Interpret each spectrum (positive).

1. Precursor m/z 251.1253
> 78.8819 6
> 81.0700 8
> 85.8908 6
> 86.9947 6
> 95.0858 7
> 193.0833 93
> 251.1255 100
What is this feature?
Ion formula C12H20NaO4+; adduct and structure open. Eluted at 6.6 min.
Fragment ions: 251.1255 precursor; 193.0833 C9H14NaO3+ loss of C3H6O; 95.0858 C7H11+ loss of C5H9NaO4; 81.0700 C6H9+ loss of C6H11NaO4

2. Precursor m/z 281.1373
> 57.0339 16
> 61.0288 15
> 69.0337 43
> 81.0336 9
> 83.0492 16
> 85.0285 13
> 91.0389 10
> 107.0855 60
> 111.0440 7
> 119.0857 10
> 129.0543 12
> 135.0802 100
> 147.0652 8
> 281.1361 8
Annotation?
Ion formula C15H21O5+; adduct and structure open. Eluted at 5.5 min.
Structure candidates for C15H22O6 [M+H-H2O]+, most likely first: Cc1ccc(C2OC(CO)C(O)C(C(O)CO)O2)cc1C, p=0.27; Cc1ccc(C2OCC(O)C(C(O)C(O)CO)O2)cc1C, p=0.09; Cc1ccc(C2OCC(O)C(C(O)C(O)CO)O2)c(C)c1, p=0.07; something else, p=0.57
Fragment ions: 281.1361 precursor; 147.0652 C6H11O4+ loss of C9H10O; 135.0802 C9H11O+ loss of C6H10O4; 129.0543 C6H9O3+ loss of C9H12O2; 119.0857 C9H11+ loss of C6H10O5; 111.0440 C6H7O2+ loss of C9H14O3; 107.0855 C8H11+ loss of C7H10O5; 91.0389 C3H7O3+ loss of C12H14O2; 85.0285 C4H5O2+ loss of C11H16O3; 83.0492 C5H7O+ loss of C10H14O4; 81.0336 C5H5O+; 69.0337 C4H5O+; 61.0288 C2H5O2+; 57.0339 C3H5O+

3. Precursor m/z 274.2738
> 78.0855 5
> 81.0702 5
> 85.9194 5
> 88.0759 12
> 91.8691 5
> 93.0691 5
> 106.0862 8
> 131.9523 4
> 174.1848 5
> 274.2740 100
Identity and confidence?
Ion formula C16H36NO2+; adduct and structure open. Eluted at 5.6 min.
Structure candidates, most likely first: Palmitic acid, CCCCCCCCCCCCCCCC(=O)O as [M+NH4]+, p=0.30; Lauryldiethanolamine, CCCCCCCCCCCCN(CCO)CCO as [M+H]+, p=0.07; Methyl pentadecanoate, CCCCCCCCCCCCCCC(=O)OC as [M+NH4]+, p=0.07; something else, p=0.56
Fragment ions: 274.2740 precursor; 174.1848 C10H24NO+ loss of C6H12O; 106.0862 C4H12NO2+ loss of C12H24; 93.0691 C7H9+ loss of C9H27NO2; 88.0759 C4H10NO+ loss of C12H26O; 81.0702 C6H9+ loss of C10H27NO2

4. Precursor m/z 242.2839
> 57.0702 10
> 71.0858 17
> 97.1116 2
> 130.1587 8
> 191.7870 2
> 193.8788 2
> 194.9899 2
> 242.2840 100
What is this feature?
Ion formula C16H36N+; adduct and structure open. Likely class: Organonitrogen compounds. Eluted at 5.4 min.
Fragment ions: 242.2840 precursor; 130.1587 C8H20N+ loss of C8H16; 71.0858 C5H11+ loss of C11H25N; 57.0702 C4H9+ loss of C12H27N

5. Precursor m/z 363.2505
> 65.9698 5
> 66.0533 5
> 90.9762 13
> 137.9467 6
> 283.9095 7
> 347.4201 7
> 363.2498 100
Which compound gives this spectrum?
Unknown. Eluted at 6.4 min.

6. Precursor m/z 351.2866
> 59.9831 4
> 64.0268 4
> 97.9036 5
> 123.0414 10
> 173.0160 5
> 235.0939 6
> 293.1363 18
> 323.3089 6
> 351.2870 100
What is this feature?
Unassigned. Eluted at 6.2 min.

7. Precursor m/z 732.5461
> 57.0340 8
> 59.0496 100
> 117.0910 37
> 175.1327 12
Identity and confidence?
[M+NH4]+ of C36H74O13: PPG (12), CC(O)COC(C)COC(C)COC(C)COC(C)COC(C)COC(C)COC(C)COC(C)COC(C)COC(C)COC(C)CO. Likely class: Organooxygen compounds. Eluted at 5.8 min.
Structure candidates for C36H74O13 [M+NH4]+, most likely first: PPG (12), CC(O)COC(C)COC(C)COC(C)COC(C)COC(C)COC(C)COC(C)COC(C)COC(C)COC(C)COC(C)CO, p=0.95; something else, p=0.05
Fragment ions: 175.1327 C9H19O3+; 117.0910 C6H13O2+; 59.0496 C3H7O+; 57.0340 C3H5O+

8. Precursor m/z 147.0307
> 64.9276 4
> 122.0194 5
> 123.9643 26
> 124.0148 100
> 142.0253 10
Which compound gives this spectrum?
No confident match or formula. Eluted at 6.7 min.

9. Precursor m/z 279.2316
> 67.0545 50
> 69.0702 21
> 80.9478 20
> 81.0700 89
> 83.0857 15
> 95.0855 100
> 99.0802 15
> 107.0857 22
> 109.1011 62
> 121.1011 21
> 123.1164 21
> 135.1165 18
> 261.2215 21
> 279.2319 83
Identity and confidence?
Ion formula C18H31O2+; adduct and structure open. Likely class: Fatty Acyls. Eluted at 6.7 min.
Fragment ions: 279.2319 precursor; 261.2215 C18H29O+ loss of H2O; 135.1165 C10H15+ loss of C8H16O2; 123.1164 C9H15+ loss of C9H16O2; 121.1011 C9H13+ loss of C9H18O2; 109.1011 C8H13+ loss of C10H18O2; 107.0857 C8H11+ loss of C10H20O2; 99.0802 C6H11O+ loss of C12H20O; 95.0855 C7H11+ loss of C11H20O2; 83.0857 C6H11+ loss of C12H20O2; 81.0700 C6H9+ loss of C12H22O2; 69.0702 C5H9+; 67.0545 C5H7+

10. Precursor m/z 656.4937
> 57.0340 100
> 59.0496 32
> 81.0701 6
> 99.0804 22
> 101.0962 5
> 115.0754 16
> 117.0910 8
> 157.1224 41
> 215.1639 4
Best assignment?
Likely formula C33H66O11 ([M+NH4]+, ion C33H70NO11+). Likely class: Organooxygen compounds. Eluted at 6.6 min.
Structure candidates for C33H66O11 [M+NH4]+, most likely first: C=CCOCC(C)OCC(C)OCC(C)OCC(C)OCC(C)OCC(C)OCC(C)OCC(C)OCC(C)OCC(C)O (in silico), p=0.10; C=CCOC(C)COC(C)COC(C)COC(C)COC(C)COC(C)COC(C)COC(C)COC(C)COC(C)CO (in silico), p=0.08; CCC(C)(C)C(=O)OCC(C)OCC(C)OCC(C)OCC(C)OCC(C)OCC(C)OCC(C)OCC(C)OCC(C)O, p=0.03; C=CCOCCCOCCCOCCCOCCCOCCCOCCCOCCCOCCCOCCCOCC(C)O, p=0.03; something else, p=0.76
Fragment ions: 215.1639 C12H23O3+; 157.1224 C9H17O2+; 117.0910 C6H13O2+; 115.0754 C6H11O2+; 101.0962 C6H13O+; 99.0804 C6H11O+; 81.0701 C6H9+; 59.0496 C3H7O+; 57.0340 C3H5O+

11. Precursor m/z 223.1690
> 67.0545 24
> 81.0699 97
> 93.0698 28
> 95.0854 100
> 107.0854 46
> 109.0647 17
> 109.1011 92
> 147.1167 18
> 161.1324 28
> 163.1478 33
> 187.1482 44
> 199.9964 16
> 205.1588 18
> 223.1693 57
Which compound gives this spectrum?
Ion formula C14H23O2+; adduct and structure open. Eluted at 5.1 min.
Fragment ions: 223.1693 precursor; 205.1588 C14H21O+ loss of H2O; 187.1482 C14H19+ loss of 2 H2O; 163.1478 C12H19+ loss of C2H4O2; 161.1324 C12H17+ loss of C2H6O2; 147.1167 C11H15+ loss of C3H8O2; 109.1011 C8H13+ loss of C6H10O2; 109.0647 C7H9O+ loss of C7H14O; 107.0854 C8H11+ loss of C6H12O2; 95.0854 C7H11+ loss of C7H12O2; 93.0698 C7H9+ loss of C7H14O2; 81.0699 C6H9+ loss of C8H14O2; 67.0545 C5H7+ loss of C9H16O2

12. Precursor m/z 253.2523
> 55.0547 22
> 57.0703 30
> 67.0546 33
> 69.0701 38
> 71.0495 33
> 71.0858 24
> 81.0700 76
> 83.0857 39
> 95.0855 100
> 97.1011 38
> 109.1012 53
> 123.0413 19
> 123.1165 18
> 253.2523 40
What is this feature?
Ion formula C17H33O+; adduct and structure open. Eluted at 6.3 min.
Fragment ions: 253.2523 precursor; 123.1165 C9H15+ loss of C8H18O; 109.1012 C8H13+ loss of C9H20O; 97.1011 C7H13+ loss of C10H20O; 95.0855 C7H11+ loss of C10H22O; 83.0857 C6H11+ loss of C11H22O; 81.0700 C6H9+ loss of C11H24O; 71.0858 C5H11+ loss of C12H22O; 71.0495 C4H7O+ loss of C13H26; 69.0701 C5H9+ loss of C12H24O; 67.0546 C5H7+ loss of C12H26O; 57.0703 C4H9+ loss of C13H24O; 55.0547 C4H7+ loss of C13H26O

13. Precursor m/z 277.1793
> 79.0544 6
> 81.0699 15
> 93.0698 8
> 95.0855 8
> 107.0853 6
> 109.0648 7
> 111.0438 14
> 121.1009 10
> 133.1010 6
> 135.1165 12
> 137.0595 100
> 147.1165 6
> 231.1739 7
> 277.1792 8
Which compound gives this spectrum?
Ion formula C17H25O3+; adduct and structure open. Eluted at 5.0 min.
Fragment ions: 277.1792 precursor; 231.1739 C16H23O+ loss of CH2O2; 147.1165 C11H15+ loss of C6H10O3; 137.0595 C8H9O2+ loss of C9H16O; 135.1165 C10H15+ loss of C7H10O3; 133.1010 C10H13+ loss of C7H12O3; 121.1009 C9H13+ loss of C8H12O3; 111.0438 C6H7O2+ loss of C11H18O; 109.0648 C7H9O+ loss of C10H16O2; 107.0853 C8H11+ loss of C9H14O3; 95.0855 C7H11+ loss of C10H14O3; 93.0698 C7H9+ loss of C10H16O3; 81.0699 C6H9+ loss of C11H16O3; 79.0544 C6H7+ loss of C11H18O3

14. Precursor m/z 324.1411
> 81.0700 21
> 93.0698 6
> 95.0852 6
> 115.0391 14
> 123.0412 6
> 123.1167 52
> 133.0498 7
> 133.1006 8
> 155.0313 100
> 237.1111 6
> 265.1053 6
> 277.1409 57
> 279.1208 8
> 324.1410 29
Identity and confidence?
Likely formula C14H23NO6 ([M+Na]+, ion C14H23NNaO6+). Likely class: Fatty Acyls. Eluted at 5.5 min.
Fragment ions: 324.1410 precursor; 279.1208 C13H20NaO5+ loss of CH3NO; 265.1053 C12H18NaO5+ loss of C2H5NO; 237.1111 C13H17O4+ loss of CH6NNaO2; 155.0313 C5H8NaO4+ loss of C9H15NO2; 133.1006 C10H13+ loss of C4H10NNaO6; 133.0498 C5H9O4+ loss of C9H14NNaO2; 123.1167 C9H15+; 123.0412 C5H8NaO2+; 115.0391 C5H7O3+; 95.0852 C7H11+; 93.0698 C7H9+; 81.0700 C6H9+

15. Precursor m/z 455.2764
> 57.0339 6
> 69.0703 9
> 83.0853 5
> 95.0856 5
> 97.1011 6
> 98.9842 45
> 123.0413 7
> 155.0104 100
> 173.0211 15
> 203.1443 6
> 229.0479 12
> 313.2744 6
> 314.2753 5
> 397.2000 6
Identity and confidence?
Likely formula C21H43O8P ([M+H]+, ion C21H44O8P+). Likely class: Glycerophospholipids. Eluted at 6.2 min.
Fragment ions: 313.2744 C19H37O3+ loss of C2H7O5P; 229.0479 C6H14O7P+; 173.0211 C3H10O6P+; 155.0104 C3H8O5P+; 98.9842 H4O4P+; 97.1011 C7H13+; 95.0856 C7H11+; 83.0853 C6H11+; 69.0703 C5H9+; 57.0339 C3H5O+

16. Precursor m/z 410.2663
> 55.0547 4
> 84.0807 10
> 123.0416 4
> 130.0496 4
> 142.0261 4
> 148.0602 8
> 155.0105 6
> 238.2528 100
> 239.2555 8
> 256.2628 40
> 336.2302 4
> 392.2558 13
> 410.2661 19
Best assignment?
[M+H]+ of LPE O-14:1, C19H40NO6P. Eluted at 5.7 min.
Fragment ions: 410.2661 precursor; 392.2558 C19H39NO5P+ loss of H2O; 336.2302 C16H35NO4P+ loss of C3H6O2; 256.2628 C16H34NO+ loss of C3H7O5P; 238.2528 C16H32N+ loss of C3H9O6P; 155.0105 C3H8O5P+; 142.0261 C2H9NO4P+; 130.0496 C5H8NO3+; 84.0807 C5H10N+; 55.0547 C4H7+

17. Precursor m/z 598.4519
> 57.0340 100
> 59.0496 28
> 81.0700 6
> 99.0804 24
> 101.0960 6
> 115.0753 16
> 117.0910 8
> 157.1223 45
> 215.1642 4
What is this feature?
Likely formula C30H60O10 ([M+NH4]+, ion C30H64NO10+). Likely class: Organooxygen compounds. Eluted at 6.3 min.
Structure candidates for C30H60O10 [M+NH4]+, most likely first: C=CCOCC(C)OCC(C)OCC(C)OCC(C)OCC(C)OCC(C)OCC(C)OCC(C)OCC(C)O (in silico), p=0.18; C=CCOC(C)COC(C)COC(C)COC(C)COC(C)COC(C)COC(C)COC(C)COC(C)CO (in silico), p=0.05; something else, p=0.77
Fragment ions: 215.1642 C12H23O3+; 157.1223 C9H17O2+; 117.0910 C6H13O2+; 115.0753 C6H11O2+; 101.0960 C6H13O+; 99.0804 C6H11O+; 81.0700 C6H9+; 59.0496 C3H7O+; 57.0340 C3H5O+

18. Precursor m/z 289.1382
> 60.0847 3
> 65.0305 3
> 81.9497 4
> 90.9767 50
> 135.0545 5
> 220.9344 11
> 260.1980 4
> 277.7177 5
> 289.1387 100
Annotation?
Unassigned. Eluted at 5.4 min.

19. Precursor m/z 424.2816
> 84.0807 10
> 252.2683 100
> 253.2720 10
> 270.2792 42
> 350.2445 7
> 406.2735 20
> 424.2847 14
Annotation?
Level 3: related to LPE O-16:1, with -CH2 (-14.0157 Da). Formula C20H42NO6P, [M+H]+. Suggests one CH2 fewer (demethylated form or lower homolog). Treat the relationship as a lead only. Eluted at 6.0 min.
Fragment ions: 424.2847 precursor; 350.2445 C17H37NO4P+ loss of C3H6O2; 270.2792 C17H36NO+ loss of C3H7O5P; 252.2683 C17H34N+ loss of C3H9O6P; 84.0807 C5H10N+

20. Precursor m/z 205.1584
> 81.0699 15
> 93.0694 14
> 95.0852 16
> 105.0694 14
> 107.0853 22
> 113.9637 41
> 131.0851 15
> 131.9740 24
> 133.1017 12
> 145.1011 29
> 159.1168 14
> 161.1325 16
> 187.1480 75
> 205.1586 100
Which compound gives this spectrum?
Ion formula C14H21O+; adduct and structure open. Eluted at 5.1 min.
Fragment ions: 205.1586 precursor; 187.1480 C14H19+ loss of H2O; 161.1325 C12H17+ loss of C2H4O; 159.1168 C12H15+ loss of C2H6O; 145.1011 C11H13+ loss of C3H8O; 133.1017 C10H13+ loss of C4H8O; 131.0851 C10H11+ loss of C4H10O; 107.0853 C8H11+ loss of C6H10O; 105.0694 C8H9+ loss of C6H12O; 95.0852 C7H11+ loss of C7H10O; 93.0694 C7H9+ loss of C7H12O; 81.0699 C6H9+ loss of C8H12O

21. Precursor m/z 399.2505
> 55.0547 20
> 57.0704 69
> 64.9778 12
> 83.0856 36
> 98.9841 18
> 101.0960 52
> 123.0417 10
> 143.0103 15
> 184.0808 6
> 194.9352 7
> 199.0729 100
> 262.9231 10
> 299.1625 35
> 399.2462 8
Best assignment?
[M+H]+ of C18H39O7P: Tri(butoxyethyl)phosphate, CCCCOCCOP(=O)(OCCOCCCC)OCCOCCCC. Likely class: Organic phosphoric acids and derivatives. Eluted at 6.5 min.
Structure candidates for C18H39O7P [M+H]+, most likely first: Tri(butoxyethyl)phosphate, CCCCOCCOP(=O)(OCCOCCCC)OCCOCCCC, p=0.96; something else, p=0.04
Fragment ions: 399.2462 precursor; 299.1625 C12H28O6P+ from *OP(=O)(OCCOCCCC)OCCOCCCC; 199.0729 C6H16O5P+; 143.0103 C2H8O5P+; 101.0960 C6H13O+ from *CCOCCCC; 98.9841 H4O4P+; 83.0856 C6H11+; 57.0704 C4H9+ from *CCCC; 55.0547 C4H7+

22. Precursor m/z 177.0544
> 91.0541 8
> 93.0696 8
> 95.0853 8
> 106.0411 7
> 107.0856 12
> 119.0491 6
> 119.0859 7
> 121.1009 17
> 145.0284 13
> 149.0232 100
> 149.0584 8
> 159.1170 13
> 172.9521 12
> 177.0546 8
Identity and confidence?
Ion formula C10H9O3+; adduct and structure open. Eluted at 4.9 min.
Structure candidates for C10H10O4 [M+H-H2O]+, most likely first: Monoethyl phthalate, CCOC(=O)c1ccccc1C(=O)O, p=0.19; something else, p=0.81
Fragment ions: 177.0546 precursor; 149.0232 C8H5O3+ loss of C2H4; 145.0284 C9H5O2+ loss of CH4O; 119.0491 C8H7O+ loss of C2H2O2; 93.0696 C7H9+ loss of C3O3; 91.0541 C7H7+ loss of C3H2O3

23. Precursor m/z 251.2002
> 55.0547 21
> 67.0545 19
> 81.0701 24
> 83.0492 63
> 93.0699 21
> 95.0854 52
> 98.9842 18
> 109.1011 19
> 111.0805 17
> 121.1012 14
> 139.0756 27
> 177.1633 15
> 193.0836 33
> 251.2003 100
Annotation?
Ion formula C16H27O2+; adduct and structure open. Eluted at 5.2 min.
Fragment ions: 251.2003 precursor; 177.1633 C13H21+ loss of C3H6O2; 139.0756 C8H11O2+ loss of C8H16; 121.1012 C9H13+ loss of C7H14O2; 111.0805 C7H11O+ loss of C9H16O; 109.1011 C8H13+ loss of C8H14O2; 95.0854 C7H11+ loss of C9H16O2; 93.0699 C7H9+ loss of C9H18O2; 83.0492 C5H7O+ loss of C11H20O; 81.0701 C6H9+ loss of C10H18O2; 67.0545 C5H7+ loss of C11H20O2; 55.0547 C4H7+ loss of C12H20O2

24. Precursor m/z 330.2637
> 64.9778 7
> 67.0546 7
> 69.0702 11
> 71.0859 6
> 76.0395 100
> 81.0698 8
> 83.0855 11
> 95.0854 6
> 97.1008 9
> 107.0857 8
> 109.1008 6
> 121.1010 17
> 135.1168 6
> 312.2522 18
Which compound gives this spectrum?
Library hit: 3-hydroxyhexadecanoyl glycine; C18H35NO4; [M+H]+; CCCCCCCCCCCCCC(O)CC(=O)NCC(=O)O. The spectrum does not place double bonds or branches. Class: Organic acids and derivatives > Carboxylic acids and derivatives. Eluted at 6.5 min.
Fragment ions: 312.2522 C18H34NO3+ loss of H2O; 135.1168 C10H15+ loss of C8H21NO4; 121.1010 C9H13+; 109.1008 C8H13+; 107.0857 C8H11+; 97.1008 C7H13+; 95.0854 C7H11+; 83.0855 C6H11+; 81.0698 C6H9+; 76.0395 C2H6NO2+; 71.0859 C5H11+; 69.0702 C5H9+; 67.0546 C5H7+

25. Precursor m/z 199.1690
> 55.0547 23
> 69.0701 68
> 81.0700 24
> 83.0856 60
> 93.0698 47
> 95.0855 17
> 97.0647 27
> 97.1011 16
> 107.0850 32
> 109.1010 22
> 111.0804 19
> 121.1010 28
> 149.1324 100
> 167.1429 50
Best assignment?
Ion formula C12H23O2+; adduct and structure open. Eluted at 5.4 min.
Fragment ions: 167.1429 C11H19O+ loss of CH4O; 149.1324 C11H17+ loss of CH6O2; 121.1010 C9H13+ loss of C3H10O2; 111.0804 C7H11O+ loss of C5H12O; 109.1010 C8H13+ loss of C4H10O2; 107.0850 C8H11+ loss of C4H12O2; 97.1011 C7H13+ loss of C5H10O2; 97.0647 C6H9O+ loss of C6H14O; 95.0855 C7H11+ loss of C5H12O2; 93.0698 C7H9+ loss of C5H14O2; 83.0856 C6H11+ loss of C6H12O2; 81.0700 C6H9+ loss of C6H14O2; 69.0701 C5H9+ loss of C7H14O2; 55.0547 C4H7+ loss of C8H16O2

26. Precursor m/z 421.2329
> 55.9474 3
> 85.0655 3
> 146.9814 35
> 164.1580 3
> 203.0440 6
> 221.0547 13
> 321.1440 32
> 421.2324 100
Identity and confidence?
Likely formula C18H39O7P ([M+Na]+, ion C18H39NaO7P+). Likely class: Organic phosphoric acids and derivatives. Eluted at 6.5 min.
Structure candidates for C18H39O7P [M+Na]+, most likely first: Tri(butoxyethyl)phosphate, CCCCOCCOP(=O)(OCCOCCCC)OCCOCCCC, p=0.17; something else, p=0.83
Fragment ions: 421.2324 precursor; 321.1440 C12H27NaO6P+ loss of C6H12O; 221.0547 C6H15NaO5P+; 203.0440 C6H13NaO4P+; 146.9814 C2H5NaO4P+; 85.0655 C5H9O+

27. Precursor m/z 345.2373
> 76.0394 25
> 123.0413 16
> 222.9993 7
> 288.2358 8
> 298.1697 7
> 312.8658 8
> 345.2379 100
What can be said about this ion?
No annotation. Eluted at 6.8 min.

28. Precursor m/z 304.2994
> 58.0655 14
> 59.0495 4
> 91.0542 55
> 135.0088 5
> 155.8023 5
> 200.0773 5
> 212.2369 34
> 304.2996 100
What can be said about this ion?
Benzododecinium, CCCCCCCCCCCC[N+](C)(C)Cc1ccccc1 or a close isomer (C21H38N, [M]+). Likely class: Benzene and substituted derivatives. Eluted at 6.3 min.
Structure candidates for C21H38N [M]+, most likely first: Benzododecinium, CCCCCCCCCCCC[N+](C)(C)Cc1ccccc1, p=0.95; something else, p=0.05
Fragment ions: 304.2996 precursor; 212.2369 C14H30N+ loss of C7H8; 91.0542 C7H7+; 58.0655 C3H8N+

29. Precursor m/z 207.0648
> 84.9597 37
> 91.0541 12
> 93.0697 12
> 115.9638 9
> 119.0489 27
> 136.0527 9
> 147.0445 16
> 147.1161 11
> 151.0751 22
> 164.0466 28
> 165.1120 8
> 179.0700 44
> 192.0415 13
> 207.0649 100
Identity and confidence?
Likely formula C11H10O4 ([M+H]+, ion C11H11O4+). Eluted at 5.3 min.
Fragment ions: 207.0649 precursor; 192.0415 C10H8O4+•; 179.0700 C10H11O3+ loss of CO; 164.0466 C9H8O3+•; 151.0751 C9H11O2+ loss of C2O2; 147.0445 C9H7O2+ loss of C2H4O2; 136.0527 C8H8O2+•; 119.0489 C8H7O+ loss of C3H4O3; 93.0697 C7H9+ loss of C4H2O4; 91.0541 C7H7+ loss of C4H4O4

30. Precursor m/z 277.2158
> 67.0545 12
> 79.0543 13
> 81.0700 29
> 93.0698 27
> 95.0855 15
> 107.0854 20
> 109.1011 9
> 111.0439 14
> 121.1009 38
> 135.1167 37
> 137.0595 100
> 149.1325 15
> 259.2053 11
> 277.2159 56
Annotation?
Ion formula C18H29O2+; adduct and structure open. Likely class: Fatty Acyls. Eluted at 5.0 min.
Fragment ions: 277.2159 precursor; 259.2053 C18H27O+ loss of H2O; 149.1325 C11H17+ loss of C7H12O2; 137.0595 C8H9O2+ loss of C10H20; 135.1167 C10H15+ loss of C8H14O2; 121.1009 C9H13+ loss of C9H16O2; 111.0439 C6H7O2+ loss of C12H22; 109.1011 C8H13+ loss of C10H16O2; 107.0854 C8H11+ loss of C10H18O2; 95.0855 C7H11+ loss of C11H18O2; 93.0698 C7H9+ loss of C11H20O2; 81.0700 C6H9+ loss of C12H20O2; 79.0543 C6H7+ loss of C12H22O2; 67.0545 C5H7+

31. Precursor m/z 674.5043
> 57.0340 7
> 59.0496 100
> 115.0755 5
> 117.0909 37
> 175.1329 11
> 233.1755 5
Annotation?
[M+NH4]+ of C33H68O12: PPG (11), CC(O)COC(C)COC(C)COC(C)COC(C)COC(C)COC(C)COC(C)COC(C)COC(C)COC(C)CO. Likely class: Organooxygen compounds. Eluted at 5.5 min.
Structure candidates for C33H68O12 [M+NH4]+, most likely first: PPG (11), CC(O)COC(C)COC(C)COC(C)COC(C)COC(C)COC(C)COC(C)COC(C)COC(C)COC(C)CO, p=0.94; something else, p=0.06
Fragment ions: 233.1755 C12H25O4+; 175.1329 C9H19O3+; 117.0909 C6H13O2+; 115.0755 C6H11O2+; 59.0496 C3H7O+; 57.0340 C3H5O+

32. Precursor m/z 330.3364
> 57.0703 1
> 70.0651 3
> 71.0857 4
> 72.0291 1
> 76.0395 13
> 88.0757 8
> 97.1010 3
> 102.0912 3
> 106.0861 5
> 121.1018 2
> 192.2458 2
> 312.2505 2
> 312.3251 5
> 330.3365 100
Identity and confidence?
Ion formula C20H44NO2+; adduct and structure open. Eluted at 6.4 min.
Fragment ions: 330.3365 precursor; 312.3251 C20H42NO+ loss of H2O; 121.1018 C9H13+; 97.1010 C7H13+; 71.0857 C5H11+; 57.0703 C4H9+

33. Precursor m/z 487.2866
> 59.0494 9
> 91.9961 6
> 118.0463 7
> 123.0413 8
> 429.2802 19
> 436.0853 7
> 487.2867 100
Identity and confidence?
Unknown. Eluted at 5.4 min.

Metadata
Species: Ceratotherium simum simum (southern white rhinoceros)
Mass spectrometer: Q Exactive
Preparation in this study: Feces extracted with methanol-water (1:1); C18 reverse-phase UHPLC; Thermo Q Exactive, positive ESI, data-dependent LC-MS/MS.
Run details: material: feces; setting: zoo; method: C18 reverse phase, positive ESI, Q Exactive; health: healthy; extract: methanol-water (1:1); sex: female; latitude and longitude as deposited: 32.88 N, 117.23 W
Title: SD Zoo - Rhino fecal samples 2019
MassIVE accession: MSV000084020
